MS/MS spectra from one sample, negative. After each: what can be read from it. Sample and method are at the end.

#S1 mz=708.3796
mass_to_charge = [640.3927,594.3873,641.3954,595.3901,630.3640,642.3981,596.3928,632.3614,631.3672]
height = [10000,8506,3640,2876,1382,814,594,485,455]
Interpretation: Ion formula C32H55N5NaO11-; adduct and structure open. Another ion of the same compound would help confirm this. Confidence 0.90.

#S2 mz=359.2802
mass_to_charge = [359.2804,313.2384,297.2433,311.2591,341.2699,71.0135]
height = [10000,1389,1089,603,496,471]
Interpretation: Ion formula C20H39O5-; adduct and structure open. Confidence 1.00.
Fragment ions: 71.0135 C3H3O2-; 297.2433 C18H33O3-; 311.2591 C19H35O3-; 313.2384 C18H33O4-; 341.2699 C20H37O4-; 359.2804 C20H39O5- (precursor)

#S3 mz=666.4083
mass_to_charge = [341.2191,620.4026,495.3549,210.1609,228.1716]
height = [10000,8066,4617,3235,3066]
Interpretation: Ion formula C33H56N5O9-; adduct and structure open. Class: Peptidomimetics. Confidence 0.97.
Fragment ions: 210.1609 C11H20N3O-; 228.1716 C11H22N3O2-; 620.4026 C32H54N5O7-

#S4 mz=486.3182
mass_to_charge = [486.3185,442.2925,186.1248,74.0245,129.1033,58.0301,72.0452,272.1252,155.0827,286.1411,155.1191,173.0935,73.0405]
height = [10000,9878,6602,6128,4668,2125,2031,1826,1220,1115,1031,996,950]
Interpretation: Likely formula C24H45N3O7 ([M-H]-, ion C24H44N3O7-). Class: Polypeptides. Confidence 0.99.
Fragment ions: 58.0301 C2H4NO-; 72.0452 C3H6NO-; 73.0405 C2H5N2O-; 74.0245 C2H4NO2-; 129.1033 C6H13N2O-; 155.0827 C7H11N2O2-; 155.1191 C8H15N2O-; 173.0935 C7H13N2O3-; 186.1248 C8H16N3O2-; 272.1252 C11H18N3O5-; 286.1411 C12H20N3O5-; 442.2925 C22H40N3O6-; 486.3185 C24H44N3O7- (precursor)
Chance of each structure for C24H45N3O7 [M-H]-: CCCCCCCCCCC(O)CC(=O)NC(C(=O)NC(C(=O)NCC(=O)O)C(C)C)C(C)O (in silico): 0.06; CCCCCCCCCCC(O)CC(=O)NCC(=O)NC(C(=O)NC(C(=O)O)C(C)O)C(C)C (in silico): 0.05; CCCCCCCCCCC(O)CC(=O)NC(C(=O)NC(C(=O)NCC(=O)O)C(C)O)C(C)C (in silico): 0.04; something else: 0.85

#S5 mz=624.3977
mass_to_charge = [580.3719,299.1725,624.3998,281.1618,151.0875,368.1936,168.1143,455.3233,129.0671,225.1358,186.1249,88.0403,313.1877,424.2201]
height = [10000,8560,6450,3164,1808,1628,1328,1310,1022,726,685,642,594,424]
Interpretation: Likely formula C31H55N5O8 ([M-H]-, ion C31H54N5O8-). Confidence 0.98.
Fragment ions: 88.0403 C3H6NO2-; 129.0671 C5H9N2O2-; 151.0875 C8H11N2O-; 168.1143 C8H14N3O-; 186.1249 C8H16N3O2-; 225.1358 C10H17N4O2-; 281.1618 C13H21N4O3-; 299.1725 C13H23N4O4-; 368.1936 C16H26N5O5-; 424.2201 C19H30N5O6-; 455.3233 C23H43N4O5-; 580.3719 C29H50N5O7-; 624.3998 C31H54N5O8- (precursor)

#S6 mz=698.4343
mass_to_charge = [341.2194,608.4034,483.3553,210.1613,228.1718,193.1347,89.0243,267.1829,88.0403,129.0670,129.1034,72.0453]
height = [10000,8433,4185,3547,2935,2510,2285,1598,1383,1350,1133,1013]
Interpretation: Ion formula C34H60N5O10-; adduct and structure open. Another ion of the same compound would help confirm this. Confidence 0.96.
Fragment ions: 72.0453 C3H6NO-; 88.0403 C3H6NO2-; 89.0243 C3H5O3-; 129.0670 C5H9N2O2-; 129.1034 C6H13N2O-; 193.1347 C11H17N2O-; 210.1613 C11H20N3O-; 228.1718 C11H22N3O2-; 267.1829 C13H23N4O2-; 608.4034 C31H54N5O7-

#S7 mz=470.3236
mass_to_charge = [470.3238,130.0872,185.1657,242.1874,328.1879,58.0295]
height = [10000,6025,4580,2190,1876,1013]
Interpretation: Likely formula C24H45N3O6 ([M-H]-, ion C24H44N3O6-). Confidence 0.99.
Fragment ions: 58.0295 C2H4NO-; 130.0872 C6H12NO2-; 185.1657 C10H21N2O-; 242.1874 C12H24N3O2-; 328.1879 C15H26N3O5-; 470.3238 C24H44N3O6- (precursor)

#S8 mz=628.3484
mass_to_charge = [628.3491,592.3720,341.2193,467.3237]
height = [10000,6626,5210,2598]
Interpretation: Ion formula C30H51ClN5O7-; adduct and structure open. Another ion of the same compound would help confirm this. Confidence 0.91.
Fragment ions: 341.2193 C16H29N4O4-; 467.3237 C24H43N4O5-; 592.3720 C30H50N5O7-; 628.3491 C30H51ClN5O7- (precursor)

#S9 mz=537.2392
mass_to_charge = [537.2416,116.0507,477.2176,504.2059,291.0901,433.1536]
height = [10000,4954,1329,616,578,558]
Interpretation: Ion formula C33H33N2O5-; adduct and structure open. Confidence 0.97.
Fragment ions: 116.0507 C8H6N-; 291.0901 C18H13NO3-•; 477.2176 C31H29N2O3-; 504.2059 C32H28N2O4-•; 537.2416 C33H33N2O5- (precursor)

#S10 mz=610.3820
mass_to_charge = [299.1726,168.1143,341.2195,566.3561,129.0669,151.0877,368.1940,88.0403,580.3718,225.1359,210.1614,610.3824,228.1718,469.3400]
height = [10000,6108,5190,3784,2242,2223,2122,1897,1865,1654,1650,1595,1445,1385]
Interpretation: Likely formula C30H53N5O8 ([M-H]-, ion C30H52N5O8-). Confidence 0.96.
Fragment ions: 88.0403 C3H6NO2-; 129.0669 C5H9N2O2-; 151.0877 C8H11N2O-; 168.1143 C8H14N3O-; 210.1614 C11H20N3O-; 225.1359 C10H17N4O2-; 228.1718 C11H22N3O2-; 299.1726 C13H23N4O4-; 368.1940 C16H26N5O5-; 469.3400 C24H45N4O5-; 566.3561 C28H48N5O7-; 580.3718 C29H50N5O7-; 610.3824 C30H52N5O8- (precursor)

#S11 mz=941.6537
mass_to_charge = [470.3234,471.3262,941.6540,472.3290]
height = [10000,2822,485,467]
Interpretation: Ion formula C48H89N6O12-; adduct and structure open. Another ion of the same compound would help confirm this. Confidence 0.90.
Fragment ions: 470.3234 C24H44N3O6-; 941.6540 C48H89N6O12- (precursor)

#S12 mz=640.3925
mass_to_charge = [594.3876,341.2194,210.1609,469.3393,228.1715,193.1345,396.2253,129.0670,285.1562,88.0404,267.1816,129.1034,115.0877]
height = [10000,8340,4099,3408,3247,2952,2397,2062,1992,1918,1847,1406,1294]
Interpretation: Ion formula C31H54N5O9-; adduct and structure open. Class: Peptidomimetics. Confidence 1.00.
Fragment ions: 88.0404 C3H6NO2-; 115.0877 C5H11N2O-; 129.0670 C5H9N2O2-; 129.1034 C6H13N2O-; 193.1345 C11H17N2O-; 210.1609 C11H20N3O-; 228.1715 C11H22N3O2-; 267.1816 C12H27O6-; 594.3876 C30H52N5O7-

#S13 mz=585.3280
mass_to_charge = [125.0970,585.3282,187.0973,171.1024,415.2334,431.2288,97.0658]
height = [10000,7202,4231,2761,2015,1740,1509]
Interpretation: Ion formula C30H49O11-; adduct and structure open. Confidence 0.98.
Fragment ions: 97.0658 C6H9O-; 125.0970 C8H13O-; 171.1024 C9H15O3-; 187.0973 C9H15O4-; 415.2334 C21H35O8-; 431.2288 C21H35O9-; 585.3282 C30H49O11- (precursor)

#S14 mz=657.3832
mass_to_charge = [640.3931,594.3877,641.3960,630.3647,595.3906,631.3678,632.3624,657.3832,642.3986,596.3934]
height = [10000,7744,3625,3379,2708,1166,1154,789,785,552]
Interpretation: No confident match or formula.

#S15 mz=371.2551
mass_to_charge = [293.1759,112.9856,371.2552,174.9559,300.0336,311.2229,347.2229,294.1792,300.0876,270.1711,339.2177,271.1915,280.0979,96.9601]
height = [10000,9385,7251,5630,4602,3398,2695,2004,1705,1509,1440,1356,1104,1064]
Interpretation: Not annotated.

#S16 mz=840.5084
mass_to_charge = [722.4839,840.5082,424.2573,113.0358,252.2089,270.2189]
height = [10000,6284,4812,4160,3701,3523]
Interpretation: Unassigned.

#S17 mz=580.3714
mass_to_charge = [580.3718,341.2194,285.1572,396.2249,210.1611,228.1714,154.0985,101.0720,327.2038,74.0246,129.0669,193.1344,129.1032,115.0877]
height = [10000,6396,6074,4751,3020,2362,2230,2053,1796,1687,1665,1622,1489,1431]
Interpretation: Likely formula C29H51N5O7 ([M-H]-, ion C29H50N5O7-). Confidence 0.95.
Fragment ions: 74.0246 C2H4NO2-; 101.0720 C4H9N2O-; 115.0877 C5H11N2O-; 129.0669 C5H9N2O2-; 129.1032 C6H13N2O-; 154.0985 C7H12N3O-; 193.1344 C11H17N2O-; 210.1611 C11H20N3O-; 228.1714 C11H22N3O2-; 285.1572 C12H21N4O4-; 327.2038 C15H27N4O4-; 341.2194 C16H29N4O4-; 396.2249 C18H30N5O5-; 580.3718 C29H50N5O7- (precursor)

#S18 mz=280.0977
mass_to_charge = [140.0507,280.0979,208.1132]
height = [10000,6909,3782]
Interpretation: Ion formula C17H14NO3-; adduct and structure open. Confidence 0.98.
Fragment ions: 140.0507 C10H6N-; 208.1132 C15H14N-; 280.0979 C17H14NO3- (precursor)

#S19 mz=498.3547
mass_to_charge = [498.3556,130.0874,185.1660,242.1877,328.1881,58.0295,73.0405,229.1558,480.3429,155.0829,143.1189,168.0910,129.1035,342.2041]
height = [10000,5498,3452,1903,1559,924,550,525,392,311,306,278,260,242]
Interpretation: Ion formula C26H48N3O6-; adduct and structure open. Confidence 0.99.
Fragment ions: 58.0295 C2H4NO-; 73.0405 C2H5N2O-; 129.1035 C6H13N2O-; 130.0874 C6H12NO2-; 143.1189 C7H15N2O-; 155.0829 C7H11N2O2-; 185.1660 C10H21N2O-; 229.1558 C11H21N2O3-; 242.1877 C12H24N3O2-; 328.1881 C15H26N3O5-; 342.2041 C16H28N3O5-; 480.3429 C26H46N3O5-; 498.3556 C26H48N3O6- (precursor)

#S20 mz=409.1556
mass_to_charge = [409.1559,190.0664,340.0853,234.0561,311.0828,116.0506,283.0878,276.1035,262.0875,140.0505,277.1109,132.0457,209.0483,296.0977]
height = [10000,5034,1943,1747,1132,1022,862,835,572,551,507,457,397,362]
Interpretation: Likely formula C26H22N2O3 ([M-H]-, ion C26H21N2O3-). Confidence 0.94.
Fragment ions: 116.0506 C8H6N-; 132.0457 C8H6NO-; 140.0505 C10H6N-; 190.0664 C14H8N-; 234.0561 C15H8NO2-; 262.0875 C17H12NO2-; 276.1035 C18H14NO2-; 277.1109 C18H15NO2-•; 283.0878 C19H11N2O-; 311.0828 C20H11N2O2-; 340.0853 C21H12N2O3-•; 409.1559 C26H21N2O3- (precursor)

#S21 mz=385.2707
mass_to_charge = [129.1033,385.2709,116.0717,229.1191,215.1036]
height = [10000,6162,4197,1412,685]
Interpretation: Ion formula C20H37N2O5-; adduct and structure open. Class: Carboxylic acids and derivatives. Confidence 1.00.
Fragment ions: 116.0717 C5H10NO2-; 129.1033 C6H13N2O-; 215.1036 C9H15N2O4-; 229.1191 C10H17N2O4-; 385.2709 C20H37N2O5- (precursor)

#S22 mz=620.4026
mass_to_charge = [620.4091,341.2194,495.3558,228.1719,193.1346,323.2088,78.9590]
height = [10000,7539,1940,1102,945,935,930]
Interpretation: Unassigned.

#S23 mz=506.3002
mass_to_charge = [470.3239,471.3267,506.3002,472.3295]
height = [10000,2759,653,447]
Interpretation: Likely formula C24H45N3O6 ([M+Cl]-, ion C24H45ClN3O6-). Another ion of the same compound would help confirm this. Confidence 0.91.
Fragment ions: 470.3239 C24H44N3O6-; 506.3002 C24H45ClN3O6- (precursor)

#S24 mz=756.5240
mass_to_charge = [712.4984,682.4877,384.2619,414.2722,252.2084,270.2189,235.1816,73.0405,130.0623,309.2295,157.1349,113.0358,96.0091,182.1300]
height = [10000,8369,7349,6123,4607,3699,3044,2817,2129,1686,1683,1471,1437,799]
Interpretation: Ion formula C37H70N7O9-; adduct and structure open. Confidence 0.95.
Fragment ions: 73.0405 C2H5N2O-; 96.0091 C4H2NO2-; 113.0358 C4H5N2O2-; 130.0623 C4H8N3O2-; 157.1349 C8H17N2O-; 182.1300 C9H16N3O-; 235.1816 C14H23N2O-; 252.2084 C14H26N3O-; 270.2189 C14H28N3O2-; 682.4877 C34H64N7O7-; 712.4984 C35H66N7O8-

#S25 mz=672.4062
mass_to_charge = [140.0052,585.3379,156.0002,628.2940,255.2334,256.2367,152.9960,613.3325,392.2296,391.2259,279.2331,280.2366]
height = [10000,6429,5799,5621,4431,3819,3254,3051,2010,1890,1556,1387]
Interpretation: Unassigned.

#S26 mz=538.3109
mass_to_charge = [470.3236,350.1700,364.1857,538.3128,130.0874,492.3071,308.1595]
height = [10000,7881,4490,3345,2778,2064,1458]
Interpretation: Ion formula C25H45N3NaO8-; adduct and structure open. Another ion of the same compound would help confirm this. Confidence 0.96.
Fragment ions: 130.0874 C6H12NO2-; 308.1595 C13H23N3NaO4-; 350.1700 C15H25N3NaO5-; 364.1857 C16H27N3NaO5-; 470.3236 C24H44N3O6-; 492.3071 C24H43N3NaO6-; 538.3128 C25H45N3NaO8- (precursor)

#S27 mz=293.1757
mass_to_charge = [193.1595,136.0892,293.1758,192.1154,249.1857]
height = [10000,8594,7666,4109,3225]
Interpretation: Likely formula C17H26O4 ([M-H]-, ion C17H25O4-). Confidence 0.98.
Fragment ions: 136.0892 C9H12O-•; 192.1154 C12H16O2-•; 193.1595 C13H21O-; 249.1857 C16H25O2-; 293.1758 C17H25O4- (precursor)

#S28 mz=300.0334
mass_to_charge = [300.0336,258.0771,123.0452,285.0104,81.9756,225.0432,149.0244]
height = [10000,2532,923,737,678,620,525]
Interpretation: No annotation.

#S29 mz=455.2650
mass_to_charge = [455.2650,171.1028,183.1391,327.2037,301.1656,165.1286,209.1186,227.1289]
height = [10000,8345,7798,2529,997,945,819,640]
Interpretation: Ion formula C24H39O8-; adduct and structure open. Confidence 0.95.
Fragment ions: 165.1286 C11H17O-; 171.1028 C9H15O3-; 183.1391 C11H19O2-; 209.1186 C12H17O3-; 227.1289 C12H19O4-; 301.1656 C15H25O6-; 327.2037 C14H31O8-; 455.2650 C24H39O8- (precursor)

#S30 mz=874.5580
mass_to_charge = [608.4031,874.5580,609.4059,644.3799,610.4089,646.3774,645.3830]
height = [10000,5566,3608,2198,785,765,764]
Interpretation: No annotation.

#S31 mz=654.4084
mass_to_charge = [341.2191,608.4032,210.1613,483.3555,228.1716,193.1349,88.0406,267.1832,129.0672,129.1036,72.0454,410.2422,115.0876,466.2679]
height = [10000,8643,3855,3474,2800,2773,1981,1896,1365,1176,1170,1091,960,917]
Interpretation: Ion formula C32H56N5O9-; adduct and structure open. Class: Peptidomimetics. Confidence 1.00.
Fragment ions: 72.0454 C3H6NO-; 88.0406 C3H6NO2-; 115.0876 C5H11N2O-; 129.0672 C5H9N2O2-; 129.1036 C6H13N2O-; 193.1349 C11H17N2O-; 210.1613 C11H20N3O-; 228.1716 C11H22N3O2-; 267.1832 C13H23N4O2-; 410.2422 C19H32N5O5-; 466.2679 C22H36N5O6-; 608.4032 C31H54N5O7-

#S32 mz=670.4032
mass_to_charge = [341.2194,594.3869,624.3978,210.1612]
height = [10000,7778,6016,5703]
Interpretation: Ion formula C32H56N5O10-; adduct and structure open. Confidence 1.00.
Fragment ions: 210.1612 C11H20N3O-; 594.3869 C30H52N5O7-; 624.3978 C31H54N5O8-

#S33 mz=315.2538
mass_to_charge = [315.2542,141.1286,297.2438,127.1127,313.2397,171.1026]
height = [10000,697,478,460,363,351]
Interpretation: Ion formula C18H35O4-; adduct and structure open. Class: Fatty Acyls. Possibly formed in the source. Confidence 1.00.
Fragment ions: 127.1127 C8H15O-; 141.1286 C9H17O-; 171.1026 C9H15O3-; 297.2438 C18H33O3-; 315.2542 C18H35O4- (precursor)
